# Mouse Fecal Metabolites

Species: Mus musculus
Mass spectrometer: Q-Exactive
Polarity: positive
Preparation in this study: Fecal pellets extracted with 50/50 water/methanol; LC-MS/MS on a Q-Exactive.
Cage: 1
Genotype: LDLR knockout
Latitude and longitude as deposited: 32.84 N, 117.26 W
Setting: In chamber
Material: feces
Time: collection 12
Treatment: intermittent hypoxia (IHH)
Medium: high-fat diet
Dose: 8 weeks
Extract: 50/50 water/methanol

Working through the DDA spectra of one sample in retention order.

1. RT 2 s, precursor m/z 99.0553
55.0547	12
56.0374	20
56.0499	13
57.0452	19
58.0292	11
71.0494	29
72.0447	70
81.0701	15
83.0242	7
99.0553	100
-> C4H7N2O+; most likely C4H6N2O as [M+H]+. No structure assigned.
Peak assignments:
99.0553 C4H7N2O+ precursor
83.0242 C3H3N2O+ (loss of CH4)
72.0447 C3H6NO+ (loss of HCN)
58.0292 C2H4NO+ (loss of C2H3N)
57.0452 C2H5N2+ (loss of C2H2O)
56.0499 C3H6N+ (loss of HNCO)

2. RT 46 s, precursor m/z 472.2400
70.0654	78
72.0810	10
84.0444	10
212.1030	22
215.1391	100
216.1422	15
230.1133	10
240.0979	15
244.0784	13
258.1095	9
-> C20H34N5O8+; most likely C20H33N5O8 as [M+H]+. No structure assigned. Likely class: Carboxylic acids and derivatives.
Possible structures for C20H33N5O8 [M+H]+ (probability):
CC(C)C(NC(=O)C1CCCN1C(=O)C(CCC(N)=O)NC(=O)C(N)CCC(=O)O)C(=O)O (in silico), p=0.07
CC(C)C(NC(=O)C1CCCN1C(=O)C(CCC(=O)O)NC(=O)C(N)CCC(N)=O)C(=O)O (in silico), p=0.05
other, p=0.88
Peak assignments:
258.1095 C10H16N3O5+
244.0784 C5H14N3O8+
240.0979 C10H14N3O4+
230.1133 C9H16N3O4+
215.1391 C10H19N2O3+
212.1030 C9H14N3O3+
84.0444 C4H6NO+
72.0810 C4H10N+
70.0654 C4H8N+

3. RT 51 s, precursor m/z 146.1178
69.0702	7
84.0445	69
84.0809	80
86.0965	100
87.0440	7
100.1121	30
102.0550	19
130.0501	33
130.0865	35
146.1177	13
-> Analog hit: a known compound | CC(O)CNC(C)C(=O)O | [M+H]+ | delta -1.9793 | +CH2 -O. Ion C7H16NO2+, neutral C7H15NO2. The scaffold is a hypothesis.
Peak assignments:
146.1177 C7H16NO2+ precursor
130.0865 C6H12NO2+ (loss of CH4)
102.0550 C4H8NO2+ (loss of C3H8)
100.1121 C6H14N+ (loss of CH2O2)
86.0965 C5H12N+ (loss of C2H4O2)
84.0809 C5H10N+ (loss of C2H6O2)
84.0445 C4H6NO+ (loss of C3H10O)
